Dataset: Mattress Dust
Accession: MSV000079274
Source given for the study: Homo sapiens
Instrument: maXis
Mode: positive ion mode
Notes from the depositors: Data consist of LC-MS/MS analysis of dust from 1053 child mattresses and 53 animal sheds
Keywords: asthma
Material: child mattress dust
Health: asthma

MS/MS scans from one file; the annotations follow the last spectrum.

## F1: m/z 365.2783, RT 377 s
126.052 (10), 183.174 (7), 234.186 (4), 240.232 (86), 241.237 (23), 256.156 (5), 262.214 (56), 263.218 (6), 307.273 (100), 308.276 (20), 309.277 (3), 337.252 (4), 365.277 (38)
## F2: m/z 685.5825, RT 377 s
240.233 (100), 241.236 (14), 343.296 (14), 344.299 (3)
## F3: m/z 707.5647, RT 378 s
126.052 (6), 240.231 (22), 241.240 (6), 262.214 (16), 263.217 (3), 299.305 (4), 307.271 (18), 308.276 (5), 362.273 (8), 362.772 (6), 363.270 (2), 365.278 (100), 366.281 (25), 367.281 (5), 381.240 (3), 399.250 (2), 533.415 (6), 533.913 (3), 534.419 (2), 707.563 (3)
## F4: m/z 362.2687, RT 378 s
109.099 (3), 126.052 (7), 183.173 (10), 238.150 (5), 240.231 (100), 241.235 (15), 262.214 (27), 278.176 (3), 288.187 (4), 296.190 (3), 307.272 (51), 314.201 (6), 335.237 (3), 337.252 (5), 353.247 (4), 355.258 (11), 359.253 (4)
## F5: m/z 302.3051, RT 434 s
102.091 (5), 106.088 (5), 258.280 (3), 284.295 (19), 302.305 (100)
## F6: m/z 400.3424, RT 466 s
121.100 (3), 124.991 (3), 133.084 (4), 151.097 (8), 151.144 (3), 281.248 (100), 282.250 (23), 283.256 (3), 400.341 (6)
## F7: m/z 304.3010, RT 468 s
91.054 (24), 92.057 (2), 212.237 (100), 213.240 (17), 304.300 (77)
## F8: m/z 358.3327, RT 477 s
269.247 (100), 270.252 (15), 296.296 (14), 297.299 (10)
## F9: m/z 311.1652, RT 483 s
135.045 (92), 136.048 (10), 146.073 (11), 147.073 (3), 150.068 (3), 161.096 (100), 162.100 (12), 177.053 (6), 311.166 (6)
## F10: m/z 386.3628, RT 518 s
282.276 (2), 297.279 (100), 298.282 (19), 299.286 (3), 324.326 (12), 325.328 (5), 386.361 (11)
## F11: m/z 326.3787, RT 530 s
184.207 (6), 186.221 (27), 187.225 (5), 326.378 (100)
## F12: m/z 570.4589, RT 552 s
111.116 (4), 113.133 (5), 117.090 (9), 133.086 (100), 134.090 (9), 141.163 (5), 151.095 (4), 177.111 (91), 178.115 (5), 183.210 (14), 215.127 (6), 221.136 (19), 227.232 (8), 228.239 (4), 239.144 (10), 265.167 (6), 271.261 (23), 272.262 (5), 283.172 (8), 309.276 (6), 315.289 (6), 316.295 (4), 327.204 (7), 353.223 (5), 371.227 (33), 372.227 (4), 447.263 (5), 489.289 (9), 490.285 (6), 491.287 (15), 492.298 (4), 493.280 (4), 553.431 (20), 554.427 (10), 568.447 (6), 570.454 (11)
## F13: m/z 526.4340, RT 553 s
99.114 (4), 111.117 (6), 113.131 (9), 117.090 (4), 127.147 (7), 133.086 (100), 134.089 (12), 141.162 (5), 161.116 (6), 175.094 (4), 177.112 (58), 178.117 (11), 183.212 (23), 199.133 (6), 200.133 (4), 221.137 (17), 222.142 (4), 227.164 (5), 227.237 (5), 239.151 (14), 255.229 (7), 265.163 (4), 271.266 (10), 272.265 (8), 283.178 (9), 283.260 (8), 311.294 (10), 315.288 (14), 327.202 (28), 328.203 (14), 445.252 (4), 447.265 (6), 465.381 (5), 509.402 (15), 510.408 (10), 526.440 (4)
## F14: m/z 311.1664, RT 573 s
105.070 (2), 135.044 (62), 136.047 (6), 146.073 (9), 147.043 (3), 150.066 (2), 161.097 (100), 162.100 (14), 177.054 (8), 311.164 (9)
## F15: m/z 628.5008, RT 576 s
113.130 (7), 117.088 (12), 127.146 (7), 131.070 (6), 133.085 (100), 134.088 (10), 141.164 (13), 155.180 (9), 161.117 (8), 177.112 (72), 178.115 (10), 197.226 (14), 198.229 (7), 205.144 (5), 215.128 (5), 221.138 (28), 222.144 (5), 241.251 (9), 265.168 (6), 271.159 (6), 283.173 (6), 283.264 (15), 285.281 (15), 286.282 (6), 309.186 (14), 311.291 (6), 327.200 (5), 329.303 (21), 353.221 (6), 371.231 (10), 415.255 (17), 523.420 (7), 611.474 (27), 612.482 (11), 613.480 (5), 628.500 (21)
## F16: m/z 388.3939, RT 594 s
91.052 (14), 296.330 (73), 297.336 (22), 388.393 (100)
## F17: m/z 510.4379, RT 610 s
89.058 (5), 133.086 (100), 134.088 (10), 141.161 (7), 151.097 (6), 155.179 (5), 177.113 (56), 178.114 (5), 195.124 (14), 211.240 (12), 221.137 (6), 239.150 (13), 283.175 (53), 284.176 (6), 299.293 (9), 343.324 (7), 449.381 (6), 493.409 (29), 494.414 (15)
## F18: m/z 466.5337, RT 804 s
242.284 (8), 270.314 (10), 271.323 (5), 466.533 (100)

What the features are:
F1 (365.2783): Lauramidopropyl betaine, CCCCCCCCCCCC(=O)NCCC[N+](C)(C)CC(=O)[O-] or a close isomer (C19H38N2O3, [M+Na]+).
Chance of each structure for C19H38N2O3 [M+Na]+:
  Lauramidopropyl betaine, CCCCCCCCCCCC(=O)NCCC[N+](C)(C)CC(=O)[O-] 0.97
  other 0.03
Assigned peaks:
  m/z 126.052 C4H9NNaO2+
  m/z 183.174 C12H23O+ (C7H15N2NaO2 lost)
  m/z 240.232 C15H30NO+ (C4H8NNaO2 lost)
  m/z 365.277 C19H38N2NaO3+ (precursor)
F2 (685.5825): Ion formula C38H77N4O6+; adduct and structure open.
Chance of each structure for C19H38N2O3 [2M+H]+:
  Lauramidopropyl betaine, CCCCCCCCCCCC(=O)NCCC[N+](C)(C)CC(=O)[O-] 0.30
  other 0.70
Assigned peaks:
  m/z 240.233 C15H30NO+
F3 (707.5647): Ion formula C38H76N4NaO6+; adduct and structure open. Confidence 0.98.
Assigned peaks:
  m/z 240.231 C15H30NO+
  m/z 241.240 C13H29N4+
  m/z 533.415 C31H58NaO5+ (C7H18N4O lost)
  m/z 707.563 C38H76N4NaO6+ (precursor)
F4 (362.2687): Ion formula C20H37NNaO3+; adduct and structure open. This ion alone may not settle the call.
Assigned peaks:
  m/z 126.052 C4H9NNaO2+
  m/z 183.173 C12H23O+ (C8H14NNaO2 lost)
  m/z 240.231 C15H30NO+ (C5H7NaO2 lost)
F5 (302.3051): Ion formula C18H40NO2+; adduct and structure open. Confidence 1.00.
Assigned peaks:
  m/z 258.280 C16H36NO+ (C2H4O lost)
  m/z 284.295 C18H38NO+ (H2O lost)
  m/z 302.305 C18H40NO2+ (precursor)
F6 (400.3424): Likely formula C23H46NO4 ([M]+, ion C23H46NO4+).
Chance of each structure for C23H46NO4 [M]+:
  CCCCCCC=CCCCCCCCC(=O)OCC[N+](C)(CCO)CCO 0.25
  2-[(3S)-3-acetyloxyhexadecanoyl]oxyethyl-trimethylazanium, CCCCCCCCCCCCCC(CC(=O)OCC[N+](C)(C)C)OC(C)=O 0.09
  other 0.66
Assigned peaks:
  m/z 151.097 C6H15O4+
  m/z 281.248 C18H33O2+ (C5H13NO2 lost)
  m/z 400.341 C23H46NO4+ (precursor)
F7 (304.3010): Benzododecinium, CCCCCCCCCCCC[N+](C)(C)Cc1ccccc1 or a close isomer (C21H38N, [M]+). Confidence 0.97.
Chance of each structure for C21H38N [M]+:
  Benzododecinium, CCCCCCCCCCCC[N+](C)(C)Cc1ccccc1 0.97
  other 0.03
Assigned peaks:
  m/z 91.054 C7H7+
  m/z 212.237 C14H30N+ (C7H8 lost)
  m/z 304.300 C21H38N+ (precursor)
F8 (358.3327): Ion formula C21H44NO3+; adduct and structure open. Confidence 0.99.
Assigned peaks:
  m/z 269.247 C17H33O2+ (C4H11NO lost)
  m/z 296.296 C19H38NO+ (C2H6O2 lost)
F9 (311.1652): Level 2: Avobenzone | C20H22O3 | [M+H]+ | COc1ccc(C(=O)CC(=O)c2ccc(C(C)(C)C)cc2)cc1.
Assigned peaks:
  m/z 135.045 C8H7O2+ methylenedioxybenzyl or methoxybenzoyl
  m/z 161.096 C11H13O+ from *C(=O)c1ccc(C(C)(C)C)cc1
  m/z 177.053 C10H9O3+ from *C(=O)CC(=O)c1ccc(OC)cc1
  m/z 311.166 C20H23O3+ (precursor)
F10 (386.3628): Ion formula C23H48NO3+; adduct and structure open. Class: Fatty Acyls.
Assigned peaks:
  m/z 297.279 C19H37O2+ (C4H11NO lost)
  m/z 324.326 C21H42NO+ (C2H6O2 lost)
  m/z 386.361 C23H48NO3+ (precursor)
F11 (326.3787): Didecyl-dimethylammonium, CCCCCCCCCC[N+](C)(C)CCCCCCCCCC or a close isomer (C22H48N, [M]+). Confidence 0.96.
Chance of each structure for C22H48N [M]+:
  Didecyl-dimethylammonium, CCCCCCCCCC[N+](C)(C)CCCCCCCCCC 0.96
  other 0.04
Assigned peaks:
  m/z 184.207 C12H26N+ (C10H22 lost)
  m/z 186.221 C12H28N+ (C10H20 lost)
  m/z 326.378 C22H48N+ (precursor)
F12 (570.4589): Likely formula C29H60O9 ([M+NH4]+, ion C29H64NO9+). Confidence 0.98.
Chance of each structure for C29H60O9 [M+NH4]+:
  CCCCCCCCCCCCCOCCOCCOCCOCCOCCOCCOCCOCCO 0.28
  CC(C)CCCCCCCCCCOCCOCCOCCOCCOCCOCCOCCOCCO 0.10
  other 0.62
Assigned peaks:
  m/z 113.133 C8H17+
  m/z 117.090 C6H13O2+
  m/z 133.086 C6H13O3+
  m/z 141.163 C10H21+
  m/z 151.095 C6H15O4+
  m/z 177.111 C8H17O4+
  m/z 183.210 C13H27+
  m/z 215.127 C11H19O4+
  m/z 221.136 C10H21O5+
  m/z 239.144 C17H19O+
  m/z 271.261 C17H35O2+
  m/z 309.276 C20H37O2+
  m/z 327.204 C14H31O8+
  m/z 371.227 C16H35O9+ (C13H29N lost)
  m/z 553.431 C29H61O9+ (NH3 lost)
  m/z 554.427 C28H60NO9+ (CH4 lost)
F13 (526.4340): Likely formula C27H56O8 ([M+NH4]+, ion C27H60NO8+). Class: Organooxygen compounds. Confidence 0.98.
Chance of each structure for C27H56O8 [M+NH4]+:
  CCCCCCCCCCCCCOCCOCCOCCOCCOCCOCCOCCO 0.23
  CC(C)CCCCCCCCCCOCCOCCOCCOCCOCCOCCOCCO 0.15
  other 0.62
Assigned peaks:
  m/z 111.117 C8H15+
  m/z 113.131 C8H17+
  m/z 117.090 C6H13O2+
  m/z 127.147 C9H19+
  m/z 141.162 C10H21+
  m/z 161.116 C8H17O3+
  m/z 183.212 C13H27+
  m/z 199.133 C11H19O3+
  m/z 227.164 C13H23O3+
  m/z 227.237 C15H31O+
  m/z 255.229 C16H31O2+
  m/z 265.163 C12H25O6+
  m/z 283.260 C18H35O2+
  m/z 327.202 C14H31O8+ (C13H29N lost)
  m/z 465.381 C25H53O7+ (C2H7NO lost)
  m/z 509.402 C27H57O8+ (NH3 lost)
F14 (311.1664): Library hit: Avobenzone; C20H22O3; [M+H]+; COc1ccc(C(=O)CC(=O)c2ccc(C(C)(C)C)cc2)cc1. Isomers are not excluded.
Assigned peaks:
  m/z 135.044 C8H7O2+ methylenedioxybenzyl or methoxybenzoyl
  m/z 161.097 C11H13O+ from *C(=O)c1ccc(C(C)(C)C)cc1
  m/z 177.054 C10H9O3+ from *C(=O)CC(=O)c1ccc(OC)cc1
  m/z 311.164 C20H23O3+ (precursor)
F15 (628.5008): Likely formula C32H66O10 ([M+NH4]+, ion C32H70NO10+).
Chance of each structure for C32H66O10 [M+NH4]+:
  CCCCCCCCCCCCCCOCCOCCOCCOCCOCCOCCOCCOCCOCCO 0.49
  other 0.51
Assigned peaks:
  m/z 127.146 C9H19+
  m/z 131.070 C6H11O3+
  m/z 133.085 C6H13O3+
  m/z 141.164 C10H21+
  m/z 155.180 C11H23+
  m/z 161.117 C8H17O3+
  m/z 177.112 C8H17O4+
  m/z 197.226 C14H29+
  m/z 205.144 C10H21O4+
  m/z 215.128 C11H19O4+
  m/z 221.138 C10H21O5+
  m/z 241.251 C16H33O+
  m/z 283.173 C12H27O7+
  m/z 283.264 C18H35O2+
  m/z 285.281 C18H37O2+
  m/z 311.291 C20H39O2+
  m/z 327.200 C14H31O8+
  m/z 329.303 C20H41O3+
  m/z 371.231 C16H35O9+
  m/z 415.255 C18H39O10+
  m/z 523.420 C28H59O8+ (C4H11NO2 lost)
  m/z 611.474 C32H67O10+ (NH3 lost)
  m/z 628.500 C32H70NO10+ (precursor)
F16 (388.3939): N-Benzyldimethylstearyl ammonium, CCCCCCCCCCCCCCCCCC[N+](C)(C)Cc1ccccc1 or a close isomer (C27H50N, [M]+).
Chance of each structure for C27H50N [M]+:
  N-Benzyldimethylstearyl ammonium, CCCCCCCCCCCCCCCCCC[N+](C)(C)Cc1ccccc1 0.94
  other 0.06
Assigned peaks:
  m/z 91.052 C7H7+
  m/z 296.330 C20H42N+ (C7H8 lost)
  m/z 388.393 C27H50N+ (precursor)
F17 (510.4379): Likely formula C27H56O7 ([M+NH4]+, ion C27H60NO7+). Class: Organooxygen compounds. Confidence 0.96.
Chance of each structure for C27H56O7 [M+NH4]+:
  CCCCCCCCCCCCCCCOCCOCCOCCOCCOCCOCCO 0.45
  other 0.55
Assigned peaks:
  m/z 151.097 C6H15O4+
  m/z 155.179 C11H23+
  m/z 195.124 C8H19O5+
  m/z 211.240 C15H31+
  m/z 239.150 C10H23O6+
  m/z 283.175 C12H27O7+
  m/z 449.381 C25H53O6+ (C2H7NO lost)
  m/z 493.409 C27H57O7+ (NH3 lost)
F18 (466.5337): Ion formula C32H68N+; adduct and structure open. Class: Organonitrogen compounds. Confidence 0.99.
Assigned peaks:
  m/z 242.284 C16H36N+
  m/z 270.314 C18H40N+ (C14H28 lost)
  m/z 466.533 C32H68N+ (precursor)
